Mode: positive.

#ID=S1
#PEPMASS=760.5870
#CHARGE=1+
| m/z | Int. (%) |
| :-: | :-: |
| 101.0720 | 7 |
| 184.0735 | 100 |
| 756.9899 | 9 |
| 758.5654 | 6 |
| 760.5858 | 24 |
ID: Lipid: PC 34:1 (C42H82NO8P, [M+H]+). RT 12.6 min.
Peak formulas, by exact mass: 184.0735: C5H15NO4P+ | 760.5858: C42H83NO8P+ (precursor)

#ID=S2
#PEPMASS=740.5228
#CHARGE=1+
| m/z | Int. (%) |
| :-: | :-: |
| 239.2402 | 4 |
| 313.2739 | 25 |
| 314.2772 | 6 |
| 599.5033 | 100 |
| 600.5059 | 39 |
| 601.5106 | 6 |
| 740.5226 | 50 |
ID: PE 36:4, C41H74NO8P, [M+H]+; phosphatidylethanolamine by its class-specific fragments. Only the total of carbons and double bonds is known. RT 11.3 min.
Peak formulas, by exact mass: 313.2739: C19H37O3+ | 599.5033: C39H67O4+ | 740.5226: C41H75NO8P+ (precursor)

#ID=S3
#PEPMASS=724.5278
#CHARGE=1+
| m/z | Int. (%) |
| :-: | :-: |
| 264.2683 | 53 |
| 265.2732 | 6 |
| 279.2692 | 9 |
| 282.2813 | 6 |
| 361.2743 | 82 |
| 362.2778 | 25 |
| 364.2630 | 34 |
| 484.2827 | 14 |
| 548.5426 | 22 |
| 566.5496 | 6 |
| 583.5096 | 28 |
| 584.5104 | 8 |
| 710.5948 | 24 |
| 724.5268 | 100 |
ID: The ion is C41H75NO7P+. RT 11.8 min.
Peak formulas, by exact mass: 264.2683: C18H34N+ | 361.2743: C23H37O3+ | 364.2630: C25H34NO+ | 484.2827: C25H43NO6P+ | 566.5496: C36H72NO3+ | 583.5096: C39H67O3+ | 724.5268: C41H75NO7P+ (precursor)

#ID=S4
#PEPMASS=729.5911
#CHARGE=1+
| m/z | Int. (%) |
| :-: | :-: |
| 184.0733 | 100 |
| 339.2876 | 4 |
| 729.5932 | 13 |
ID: [M+H]+ of SM 36:2;O2, C41H81N2O6P (rule-based lipid annotation). Sum composition; the individual chains are not resolved. RT 11.2 min.
Peak formulas, by exact mass: 184.0733: C5H15NO4P+ | 729.5932: C41H82N2O6P+ (precursor)

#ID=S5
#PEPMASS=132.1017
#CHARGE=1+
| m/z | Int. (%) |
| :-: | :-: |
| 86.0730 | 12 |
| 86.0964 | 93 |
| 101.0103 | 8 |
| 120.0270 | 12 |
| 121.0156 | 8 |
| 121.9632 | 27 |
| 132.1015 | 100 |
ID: C6H14NO2+; most likely C6H13NO2 as [M+H]+. No structure assigned. RT 11.9 min.
Peak formulas, by exact mass: 86.0964: C5H12N+ | 132.1015: C6H14NO2+ (precursor)
Possible structures for C6H13NO2 [M+H]+ (probability): Isoleucine, CCC(C)C(N)C(=O)O, p=0.16 | Leucine, CC(C)CC(N)C(=O)O, p=0.05 | none of these, p=0.79

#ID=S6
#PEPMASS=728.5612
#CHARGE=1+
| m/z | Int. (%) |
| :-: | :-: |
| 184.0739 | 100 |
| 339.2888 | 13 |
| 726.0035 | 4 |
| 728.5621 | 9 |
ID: The ion is C41H79NO7P+. RT 10.5 min.
Peak formulas, by exact mass: 184.0739: C5H15NO4P+ | 339.2888: C21H39O3+ | 728.5621: C41H79NO7P+ (precursor)

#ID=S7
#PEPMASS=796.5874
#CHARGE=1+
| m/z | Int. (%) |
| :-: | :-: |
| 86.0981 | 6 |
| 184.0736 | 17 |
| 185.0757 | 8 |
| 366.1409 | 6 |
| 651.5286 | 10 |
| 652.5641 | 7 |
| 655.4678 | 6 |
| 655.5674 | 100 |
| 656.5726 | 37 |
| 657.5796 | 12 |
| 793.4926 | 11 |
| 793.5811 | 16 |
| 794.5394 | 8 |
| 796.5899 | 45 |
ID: The ion is C45H83NO8P+. RT 10.6 min.
Peak formulas, by exact mass: 184.0736: C5H15NO4P+ | 655.4678: C37H68O7P+ | 655.5674: C43H75O4+ | 657.5796: C43H77O4+ | 796.5899: C45H83NO8P+ (precursor)

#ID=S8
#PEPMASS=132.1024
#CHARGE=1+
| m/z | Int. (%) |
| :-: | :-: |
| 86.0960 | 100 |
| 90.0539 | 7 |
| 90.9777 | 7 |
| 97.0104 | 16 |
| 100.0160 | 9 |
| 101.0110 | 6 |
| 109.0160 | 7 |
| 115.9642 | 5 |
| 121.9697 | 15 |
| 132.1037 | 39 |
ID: C6H14NO2+; most likely C6H13NO2 as [M+H]+. No structure assigned. Class: Carboxylic acids and derivatives. RT 10.7 min.
Peak formulas, by exact mass: 86.0960: C5H12N+ | 90.0539: C3H8NO2+
Possible structures for C6H13NO2 [M+H]+ (probability): Leucine, CC(C)CC(N)C(=O)O, p=0.25 | Isoleucine, CCC(C)C(N)C(=O)O, p=0.07 | none of these, p=0.68

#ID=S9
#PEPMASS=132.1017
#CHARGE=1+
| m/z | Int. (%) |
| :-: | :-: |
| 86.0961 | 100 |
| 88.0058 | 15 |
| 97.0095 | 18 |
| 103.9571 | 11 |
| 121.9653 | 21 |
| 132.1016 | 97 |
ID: C6H14NO2+; most likely C6H13NO2 as [M+H]+. No structure assigned. RT 13.5 min.
Peak formulas, by exact mass: 86.0961: C5H12N+ | 132.1016: C6H14NO2+ (precursor)
Possible structures for C6H13NO2 [M+H]+ (probability): Leucine, CC(C)CC(N)C(=O)O, p=0.44 | Isoleucine, CCC(C)C(N)C(=O)O, p=0.06 | none of these, p=0.50

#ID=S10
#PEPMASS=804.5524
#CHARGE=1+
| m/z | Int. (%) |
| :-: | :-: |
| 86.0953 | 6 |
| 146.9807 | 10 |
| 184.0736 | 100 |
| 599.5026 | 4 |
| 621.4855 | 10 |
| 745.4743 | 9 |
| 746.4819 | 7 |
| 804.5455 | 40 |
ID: [M+H]+ of PC 38:7, C46H78NO8P. RT 12.7 min.
Peak formulas, by exact mass: 184.0736: C5H15NO4P+ | 599.5026: C39H67O4+ | 804.5455: C46H79NO8P+ (precursor)

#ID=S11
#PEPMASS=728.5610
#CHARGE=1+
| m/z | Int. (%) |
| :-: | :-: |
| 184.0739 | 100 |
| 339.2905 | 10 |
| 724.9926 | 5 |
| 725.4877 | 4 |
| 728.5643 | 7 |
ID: The ion is C41H79NO7P+. Class: Glycerophospholipids. RT 10.5 min.
Peak formulas, by exact mass: 184.0739: C5H15NO4P+ | 728.5643: C41H79NO7P+ (precursor)

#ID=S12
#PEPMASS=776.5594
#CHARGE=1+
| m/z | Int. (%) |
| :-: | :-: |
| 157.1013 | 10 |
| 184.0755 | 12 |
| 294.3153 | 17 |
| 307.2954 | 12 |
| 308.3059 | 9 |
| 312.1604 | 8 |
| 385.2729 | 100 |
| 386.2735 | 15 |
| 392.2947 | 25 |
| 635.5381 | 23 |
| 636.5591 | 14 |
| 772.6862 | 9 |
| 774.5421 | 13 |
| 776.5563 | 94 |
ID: The ion is C45H79NO7P+. Class: Glycerophospholipids. RT 13.6 min.
Peak formulas, by exact mass: 157.1013: C12H13+ | 184.0755: C12H10NO+ | 294.3153: C20H40N+ | 385.2729: C25H37O3+ | 392.2947: C27H38NO+ | 635.5381: C43H71O3+ | 776.5563: C45H79NO7P+ (precursor)

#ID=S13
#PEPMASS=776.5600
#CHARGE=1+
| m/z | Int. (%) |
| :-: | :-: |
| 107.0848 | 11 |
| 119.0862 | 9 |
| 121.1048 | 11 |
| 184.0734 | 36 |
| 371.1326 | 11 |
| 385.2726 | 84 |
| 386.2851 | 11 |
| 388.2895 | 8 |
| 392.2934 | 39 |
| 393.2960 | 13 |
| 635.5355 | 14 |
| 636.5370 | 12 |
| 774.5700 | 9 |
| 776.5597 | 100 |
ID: The ion is C45H79NO7P+. RT 13.0 min.
Peak formulas, by exact mass: 107.0848: C8H11+ | 119.0862: C9H11+ | 184.0734: C5H15NO4P+ | 385.2726: C25H37O3+ | 386.2851: C28H36N+ | 776.5597: C45H79NO7P+ (precursor)

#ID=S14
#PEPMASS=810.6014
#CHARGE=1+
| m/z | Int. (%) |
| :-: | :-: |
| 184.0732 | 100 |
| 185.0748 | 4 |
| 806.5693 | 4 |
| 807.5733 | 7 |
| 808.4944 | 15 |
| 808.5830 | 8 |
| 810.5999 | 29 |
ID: C46H85NO8P+; most likely C46H84NO8P as [M+H]+. No structure assigned. Class: Glycerophospholipids. RT 11.0 min.
Peak formulas, by exact mass: 184.0732: C5H15NO4P+ | 810.5999: C46H85NO8P+ (precursor)

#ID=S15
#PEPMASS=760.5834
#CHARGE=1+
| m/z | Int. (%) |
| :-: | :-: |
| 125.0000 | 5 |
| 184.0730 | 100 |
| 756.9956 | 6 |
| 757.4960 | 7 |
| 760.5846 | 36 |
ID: Fragments are those of a phosphatidylcholine. Mass fits PC 34:1, C42H82NO8P, as [M+H]+. RT 12.5 min.
Peak formulas, by exact mass: 125.0000: C2H6O4P+ | 184.0730: C5H15NO4P+ | 760.5846: C42H83NO8P+ (precursor)

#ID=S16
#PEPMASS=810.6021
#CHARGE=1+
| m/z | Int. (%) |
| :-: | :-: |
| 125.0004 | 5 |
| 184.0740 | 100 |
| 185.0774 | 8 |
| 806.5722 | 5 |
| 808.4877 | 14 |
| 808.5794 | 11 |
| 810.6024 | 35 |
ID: C46H85NO8P+; most likely C46H84NO8P as [M+H]+. No structure assigned. RT 11.0 min.
Peak formulas, by exact mass: 125.0004: C2H6O4P+ | 184.0740: C5H15NO4P+ | 810.6024: C46H85NO8P+ (precursor)

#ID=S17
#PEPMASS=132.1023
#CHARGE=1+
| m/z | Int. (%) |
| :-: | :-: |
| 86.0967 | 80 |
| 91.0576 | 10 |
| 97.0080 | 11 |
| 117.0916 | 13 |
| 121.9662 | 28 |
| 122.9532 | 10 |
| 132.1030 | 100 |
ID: C6H14NO2+; most likely C6H13NO2 as [M+H]+. No structure assigned. RT 13.9 min.
Peak formulas, by exact mass: 86.0967: C5H12N+ | 132.1030: C6H14NO2+ (precursor)
Possible structures for C6H13NO2 [M+H]+ (probability): Leucine, CC(C)CC(N)C(=O)O, p=0.31 | Isoleucine, CCC(C)C(N)C(=O)O, p=0.03 | none of these, p=0.66

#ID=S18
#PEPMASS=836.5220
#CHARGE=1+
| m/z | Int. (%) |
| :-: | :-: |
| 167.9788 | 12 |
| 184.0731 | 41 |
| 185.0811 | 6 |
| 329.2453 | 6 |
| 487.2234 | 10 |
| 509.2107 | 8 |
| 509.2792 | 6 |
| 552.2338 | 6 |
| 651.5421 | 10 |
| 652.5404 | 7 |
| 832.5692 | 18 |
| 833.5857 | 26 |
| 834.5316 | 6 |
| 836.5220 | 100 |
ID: The ion is best explained as C49H75NO8P+. RT 12.2 min.
Peak formulas, by exact mass: 184.0731: C5H15NO4P+ | 185.0811: C9H13O4+ | 487.2234: C27H36O6P+ | 509.2792: C31H42O4P+ | 652.5404: C43H72O4+• | 836.5220: C49H75NO8P+ (precursor)

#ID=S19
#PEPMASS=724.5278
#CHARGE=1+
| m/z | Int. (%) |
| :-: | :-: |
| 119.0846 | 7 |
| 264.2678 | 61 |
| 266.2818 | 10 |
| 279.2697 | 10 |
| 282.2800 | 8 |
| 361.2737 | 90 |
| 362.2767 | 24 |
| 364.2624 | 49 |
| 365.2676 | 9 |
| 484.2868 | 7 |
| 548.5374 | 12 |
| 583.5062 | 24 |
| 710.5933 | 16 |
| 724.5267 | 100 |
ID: The ion is C41H75NO7P+. Class: Glycerophospholipids. RT 11.8 min.
Peak formulas, by exact mass: 119.0846: C9H11+ | 264.2678: C18H34N+ | 361.2737: C23H37O3+ | 364.2624: C25H34NO+ | 548.5374: C36H70NO2+ | 583.5062: C39H67O3+ | 724.5267: C41H75NO7P+ (precursor)

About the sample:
Sample origin: Mus musculus
Instrument: Bruker impact HD (Q-TOF)
Preparation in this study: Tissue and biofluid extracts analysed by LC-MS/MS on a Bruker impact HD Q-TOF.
Time: embryonic day 17.5
Data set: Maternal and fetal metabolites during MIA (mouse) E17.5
